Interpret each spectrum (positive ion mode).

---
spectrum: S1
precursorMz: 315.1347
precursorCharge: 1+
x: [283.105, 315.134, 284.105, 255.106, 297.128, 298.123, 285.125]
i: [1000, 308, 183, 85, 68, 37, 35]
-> Likely formula C17H18N2O4 ([M+H]+, ion C17H19N2O4+). It comes off at 440 s.
Structure candidates for C17H18N2O4 [M+H]+, most likely first: DMCM, CCc1c(C(=O)OC)ncc2[nH]c3cc(OC)c(OC)cc3c12 0.30; COC(=O)c1nn(-c2ccc(OC)cc2)c2c1C(=O)CCCC2 0.03; COC(=O)c1c(C)nc(C)c(C(=O)OC)c1-c1ccc(N)cc1 0.03; CCOC(=O)c1ncc2[nH]c3cccc(CO)c3c2c1COC 0.03; other 0.61
Peak assignments: 283.105 C16H15N2O3+ (CH4O lost); 315.134 precursor

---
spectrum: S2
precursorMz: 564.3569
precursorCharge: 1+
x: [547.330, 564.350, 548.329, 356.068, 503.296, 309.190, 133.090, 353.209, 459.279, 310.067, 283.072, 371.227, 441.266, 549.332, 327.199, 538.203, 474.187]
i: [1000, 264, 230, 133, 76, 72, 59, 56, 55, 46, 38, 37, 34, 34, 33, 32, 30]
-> Composition C24H54NO13+; not identified further. Likely class: Organooxygen compounds. It comes off at 498 s.
Peak assignments: 309.190 C14H29O7+; 459.279 C20H43O11+; 547.330 C24H51O13+ (NH3 lost); 548.329 C23H50NO13+ (CH4 lost); 564.350 precursor

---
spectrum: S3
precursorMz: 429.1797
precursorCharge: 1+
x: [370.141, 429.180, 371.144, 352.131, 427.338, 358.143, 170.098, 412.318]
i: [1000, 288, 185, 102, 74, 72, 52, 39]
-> Level 4: C19H21FN8O3 | [M+H]+. It comes off at 678 s.
Peak assignments: 352.131 C17H15FN7O+ (C2H7NO2 lost); 370.141 C17H17FN7O2+ (C2H5NO lost); 429.180 precursor

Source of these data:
Species: Bacteria (unidentified marine isolate)
Acquired on: micrOTOF-Q II
Study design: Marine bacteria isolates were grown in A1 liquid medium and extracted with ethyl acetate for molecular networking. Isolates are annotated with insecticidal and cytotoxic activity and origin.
Medium: A1 liquid medium
Material: bacterial culture extract
Method: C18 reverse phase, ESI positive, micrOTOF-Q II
Extract: ethyl acetate
Insecticidal activity class: B
Project: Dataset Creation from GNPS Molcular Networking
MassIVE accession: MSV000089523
